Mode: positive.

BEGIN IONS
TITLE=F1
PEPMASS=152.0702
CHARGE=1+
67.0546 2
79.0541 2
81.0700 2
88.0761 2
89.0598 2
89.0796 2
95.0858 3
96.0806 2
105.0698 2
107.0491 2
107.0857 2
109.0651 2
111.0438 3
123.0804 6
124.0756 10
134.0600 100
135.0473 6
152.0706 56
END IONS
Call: Composition C8H10NO2+; not identified further. Eluted at 0.6 min.

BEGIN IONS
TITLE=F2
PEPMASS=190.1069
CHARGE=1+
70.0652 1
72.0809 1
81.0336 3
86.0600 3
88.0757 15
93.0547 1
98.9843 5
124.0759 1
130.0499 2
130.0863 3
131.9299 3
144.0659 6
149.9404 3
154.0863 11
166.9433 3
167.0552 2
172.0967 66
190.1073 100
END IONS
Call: Composition C8H16NO4+; not identified further. Eluted at 0.6 min.

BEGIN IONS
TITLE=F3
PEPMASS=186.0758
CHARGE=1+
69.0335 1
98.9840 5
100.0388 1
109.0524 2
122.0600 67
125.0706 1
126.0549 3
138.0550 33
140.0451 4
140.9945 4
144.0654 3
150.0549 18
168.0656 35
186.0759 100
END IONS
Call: Likely formula C8H11NO4 ([M+H]+, ion C8H12NO4+). Eluted at 0.7 min.

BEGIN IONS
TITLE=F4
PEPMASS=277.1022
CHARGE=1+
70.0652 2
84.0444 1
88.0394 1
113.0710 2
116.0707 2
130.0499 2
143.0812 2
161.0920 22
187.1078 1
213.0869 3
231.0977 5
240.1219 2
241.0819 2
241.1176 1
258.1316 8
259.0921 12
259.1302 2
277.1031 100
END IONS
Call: Likely formula C10H16N2O7 ([M+H]+, ion C10H17N2O7+). Eluted at 0.7 min.

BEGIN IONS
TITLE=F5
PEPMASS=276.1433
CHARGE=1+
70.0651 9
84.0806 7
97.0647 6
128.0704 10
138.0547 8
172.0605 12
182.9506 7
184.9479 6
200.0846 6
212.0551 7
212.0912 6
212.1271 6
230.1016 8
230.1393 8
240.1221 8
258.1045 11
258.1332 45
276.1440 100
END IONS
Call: Composition C12H22NO6+; not identified further. Eluted at 0.7 min.

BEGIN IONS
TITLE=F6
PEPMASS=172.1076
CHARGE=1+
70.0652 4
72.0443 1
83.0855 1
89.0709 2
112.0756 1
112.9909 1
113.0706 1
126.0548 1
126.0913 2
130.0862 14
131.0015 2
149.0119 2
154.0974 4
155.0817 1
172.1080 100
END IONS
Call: Likely formula C7H13N3O2 ([M+H]+, ion C7H14N3O2+). Eluted at 0.7 min.
Candidates for C7H13N3O2 [M+H]+, with the chance of each: 2-(1-carbamimidoylpyrrolidin-2-yl)acetic acid, N=C(N)N1CCCC1CC(=O)O: 0.50; something else: 0.50

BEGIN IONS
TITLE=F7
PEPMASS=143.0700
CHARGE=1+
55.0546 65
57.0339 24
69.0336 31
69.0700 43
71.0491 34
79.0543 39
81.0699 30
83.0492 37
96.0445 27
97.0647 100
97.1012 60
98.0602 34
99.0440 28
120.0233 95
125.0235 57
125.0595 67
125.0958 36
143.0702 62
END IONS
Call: Composition C7H11O3+; not identified further. Eluted at 0.8 min.

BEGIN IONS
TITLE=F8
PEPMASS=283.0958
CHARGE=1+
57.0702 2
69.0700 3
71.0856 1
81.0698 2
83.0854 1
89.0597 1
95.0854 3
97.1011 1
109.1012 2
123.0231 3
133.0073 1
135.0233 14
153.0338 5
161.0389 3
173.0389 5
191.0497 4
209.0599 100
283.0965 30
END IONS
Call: Formula only (level 4): ion C17H15O4+; adduct uncertain. Eluted at 0.9 min.

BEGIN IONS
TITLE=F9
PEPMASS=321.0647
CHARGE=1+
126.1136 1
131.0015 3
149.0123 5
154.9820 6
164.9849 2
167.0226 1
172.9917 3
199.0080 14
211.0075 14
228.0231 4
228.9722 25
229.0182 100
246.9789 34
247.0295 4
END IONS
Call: No annotation. Eluted at 1.2 min.

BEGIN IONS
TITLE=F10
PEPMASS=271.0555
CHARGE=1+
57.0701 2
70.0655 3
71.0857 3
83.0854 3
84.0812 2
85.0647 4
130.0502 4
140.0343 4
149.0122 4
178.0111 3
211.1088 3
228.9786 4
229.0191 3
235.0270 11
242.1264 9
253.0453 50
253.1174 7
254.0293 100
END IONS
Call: Formula C10H10N2O7 ([M+H]+), rings plus double bonds: 7. No structure assigned. Eluted at 2.1 min.

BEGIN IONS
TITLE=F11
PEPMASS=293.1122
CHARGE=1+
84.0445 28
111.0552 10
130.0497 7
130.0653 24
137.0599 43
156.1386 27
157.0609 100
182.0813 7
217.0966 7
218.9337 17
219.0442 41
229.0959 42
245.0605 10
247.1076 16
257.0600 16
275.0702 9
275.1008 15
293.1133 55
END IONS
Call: Composition C14H17N2O5+; not identified further. Eluted at 2.2 min.

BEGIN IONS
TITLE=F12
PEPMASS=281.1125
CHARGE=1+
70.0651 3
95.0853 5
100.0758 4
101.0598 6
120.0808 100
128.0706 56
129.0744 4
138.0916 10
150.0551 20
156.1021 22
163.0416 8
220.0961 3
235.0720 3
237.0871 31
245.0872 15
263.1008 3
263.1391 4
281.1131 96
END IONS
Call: Likely formula C13H16N2O5 ([M+H]+, ion C13H17N2O5+). Eluted at 2.2 min.
Candidates for C13H16N2O5 [M+H]+, with the chance of each: H-phe-asp-oh, NC(Cc1ccccc1)C(=O)NC(CC(=O)O)C(=O)O: 0.10; something else: 0.90

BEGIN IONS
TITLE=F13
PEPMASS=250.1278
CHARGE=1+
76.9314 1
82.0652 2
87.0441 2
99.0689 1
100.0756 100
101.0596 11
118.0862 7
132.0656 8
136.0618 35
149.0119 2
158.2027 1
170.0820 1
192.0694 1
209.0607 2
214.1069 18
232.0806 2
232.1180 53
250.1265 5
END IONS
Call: Composition C10H20NO6+; not identified further. Eluted at 2.2 min.

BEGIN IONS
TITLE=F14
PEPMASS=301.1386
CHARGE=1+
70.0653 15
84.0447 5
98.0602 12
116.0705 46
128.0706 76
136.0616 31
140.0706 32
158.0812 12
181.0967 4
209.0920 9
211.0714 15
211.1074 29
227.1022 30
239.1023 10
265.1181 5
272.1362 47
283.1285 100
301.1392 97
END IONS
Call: Likely formula C13H20N2O6 ([M+H]+, ion C13H21N2O6+). Eluted at 2.2 min.
Candidates for C13H20N2O6 [M+H]+, with the chance of each: O=C(O)C1CCCN1C(=O)C1CCC(=O)N1CC(O)CO (in silico): 0.12; something else: 0.88

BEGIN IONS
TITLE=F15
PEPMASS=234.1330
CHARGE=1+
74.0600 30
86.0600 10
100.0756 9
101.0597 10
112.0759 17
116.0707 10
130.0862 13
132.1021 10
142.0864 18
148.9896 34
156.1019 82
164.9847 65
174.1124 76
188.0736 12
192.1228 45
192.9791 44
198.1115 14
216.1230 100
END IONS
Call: Likely formula C10H19NO5 ([M+H]+, ion C10H20NO5+). Eluted at 2.4 min.

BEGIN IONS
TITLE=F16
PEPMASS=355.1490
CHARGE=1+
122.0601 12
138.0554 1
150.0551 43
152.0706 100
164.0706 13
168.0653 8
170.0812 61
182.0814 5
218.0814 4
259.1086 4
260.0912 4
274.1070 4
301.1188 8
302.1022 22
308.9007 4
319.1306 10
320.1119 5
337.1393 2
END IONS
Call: Likely formula C16H22N2O7 ([M+H]+, ion C16H23N2O7+). Eluted at 2.4 min.

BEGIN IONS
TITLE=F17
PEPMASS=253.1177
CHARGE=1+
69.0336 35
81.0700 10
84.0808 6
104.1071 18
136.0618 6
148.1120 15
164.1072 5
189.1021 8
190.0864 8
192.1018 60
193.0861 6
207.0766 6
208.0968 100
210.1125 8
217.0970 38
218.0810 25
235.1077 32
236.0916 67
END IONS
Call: Composition C12H17N2O4+; not identified further. Eluted at 2.4 min.

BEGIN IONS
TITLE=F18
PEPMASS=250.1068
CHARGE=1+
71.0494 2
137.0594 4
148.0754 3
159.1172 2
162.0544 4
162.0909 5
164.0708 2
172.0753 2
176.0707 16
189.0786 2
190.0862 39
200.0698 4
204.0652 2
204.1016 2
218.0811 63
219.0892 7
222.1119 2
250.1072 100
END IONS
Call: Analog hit: Sinapyl alcohol | COc1cc(C=CCO)cc(OC)c1O | [M+H-H2O]+ | delta +57.0215 | +C2H3NO. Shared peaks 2, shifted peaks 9. Ion formula C13H16NO4+. The formula is firmer than the structure. Eluted at 2.5 min.

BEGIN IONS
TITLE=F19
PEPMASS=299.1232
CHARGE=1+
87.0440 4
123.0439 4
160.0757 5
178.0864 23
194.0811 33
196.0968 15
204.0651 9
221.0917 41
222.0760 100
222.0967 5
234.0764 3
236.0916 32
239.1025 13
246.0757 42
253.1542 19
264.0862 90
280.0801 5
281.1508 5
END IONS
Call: Composition C13H19N2O6+; not identified further. Eluted at 2.5 min.

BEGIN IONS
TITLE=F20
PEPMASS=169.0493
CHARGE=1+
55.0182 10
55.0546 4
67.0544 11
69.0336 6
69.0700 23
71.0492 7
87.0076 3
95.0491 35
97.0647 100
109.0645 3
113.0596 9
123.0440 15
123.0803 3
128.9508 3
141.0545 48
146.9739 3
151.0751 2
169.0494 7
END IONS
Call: Composition C8H9O4+; not identified further. Eluted at 2.5 min.

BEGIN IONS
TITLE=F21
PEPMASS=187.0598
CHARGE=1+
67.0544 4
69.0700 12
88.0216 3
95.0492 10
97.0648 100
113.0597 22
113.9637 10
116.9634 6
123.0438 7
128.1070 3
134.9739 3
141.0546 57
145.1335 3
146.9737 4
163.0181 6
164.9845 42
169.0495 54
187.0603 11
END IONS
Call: Tentative composition C8H11O5+. Eluted at 2.5 min.
Candidates for C8H10O5 [M+H]+, with the chance of each: Endothall, O=C(O)C1C2CCC(O2)C1C(=O)O: 0.22; something else: 0.78

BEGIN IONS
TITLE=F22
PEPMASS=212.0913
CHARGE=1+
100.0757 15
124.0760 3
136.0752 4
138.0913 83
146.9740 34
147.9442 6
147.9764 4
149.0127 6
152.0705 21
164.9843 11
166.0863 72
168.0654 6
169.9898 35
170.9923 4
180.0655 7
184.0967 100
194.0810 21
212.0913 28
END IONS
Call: Composition C10H14NO4+; not identified further. Eluted at 2.5 min.

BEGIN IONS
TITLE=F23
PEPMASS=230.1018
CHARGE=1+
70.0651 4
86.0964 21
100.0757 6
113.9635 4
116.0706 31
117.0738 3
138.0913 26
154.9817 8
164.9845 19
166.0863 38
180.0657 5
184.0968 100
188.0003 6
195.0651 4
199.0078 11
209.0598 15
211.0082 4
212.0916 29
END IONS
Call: Likely formula C10H15NO5 ([M+H]+, ion C10H16NO5+). Likely class: Carboxylic acids and derivatives. Eluted at 2.5 min.

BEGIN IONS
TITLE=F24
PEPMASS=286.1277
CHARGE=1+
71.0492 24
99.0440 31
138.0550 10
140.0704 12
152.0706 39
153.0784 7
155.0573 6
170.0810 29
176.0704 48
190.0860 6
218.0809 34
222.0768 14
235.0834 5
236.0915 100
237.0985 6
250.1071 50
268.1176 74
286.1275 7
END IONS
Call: Likely formula C13H19NO6 ([M+H]+, ion C13H20NO6+). Eluted at 2.5 min.
Candidates for C13H19NO6 [M+H]+, with the chance of each: COC1=C(N2C(=O)CCC2CO)CC(O)(CO)CC1=O: 0.10; something else: 0.90

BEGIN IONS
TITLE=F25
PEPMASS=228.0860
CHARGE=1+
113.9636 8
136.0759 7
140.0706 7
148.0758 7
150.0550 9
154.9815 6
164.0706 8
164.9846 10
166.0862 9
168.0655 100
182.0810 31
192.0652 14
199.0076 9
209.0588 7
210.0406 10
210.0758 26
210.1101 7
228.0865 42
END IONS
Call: Likely formula C10H13NO5 ([M+H]+, ion C10H14NO5+). Eluted at 2.5 min.

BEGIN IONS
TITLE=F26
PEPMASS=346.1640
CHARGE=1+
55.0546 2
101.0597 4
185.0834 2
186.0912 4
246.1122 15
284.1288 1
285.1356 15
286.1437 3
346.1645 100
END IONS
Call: Formula only (level 4): ion C19H24NO5+; adduct uncertain. Eluted at 2.6 min.

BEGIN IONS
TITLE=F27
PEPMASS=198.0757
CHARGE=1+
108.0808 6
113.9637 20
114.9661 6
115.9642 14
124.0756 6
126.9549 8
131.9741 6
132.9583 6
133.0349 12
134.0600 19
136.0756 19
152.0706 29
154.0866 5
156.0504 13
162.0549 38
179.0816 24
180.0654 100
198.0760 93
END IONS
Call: Composition C9H12NO4+; not identified further. Eluted at 2.6 min.

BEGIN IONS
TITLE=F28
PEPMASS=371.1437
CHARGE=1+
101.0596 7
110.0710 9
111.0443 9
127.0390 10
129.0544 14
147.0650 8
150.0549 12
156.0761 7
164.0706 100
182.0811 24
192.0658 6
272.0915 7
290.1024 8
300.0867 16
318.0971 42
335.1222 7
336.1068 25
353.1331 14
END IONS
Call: Composition C16H23N2O8+; not identified further. Eluted at 2.6 min.

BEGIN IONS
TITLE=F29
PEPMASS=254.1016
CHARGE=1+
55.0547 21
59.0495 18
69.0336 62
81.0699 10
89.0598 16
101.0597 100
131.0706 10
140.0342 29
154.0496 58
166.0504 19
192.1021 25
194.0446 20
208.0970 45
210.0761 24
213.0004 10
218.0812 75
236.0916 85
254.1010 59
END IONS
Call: Likely formula C12H15NO5 ([M+H]+, ion C12H16NO5+). Eluted at 2.6 min.

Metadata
Organism or sample type: Equus quagga boehmi
Instrument: Q Exactive
Sample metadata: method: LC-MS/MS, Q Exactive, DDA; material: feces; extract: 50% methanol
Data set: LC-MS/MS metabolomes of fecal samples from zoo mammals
Tags: Feces
Repository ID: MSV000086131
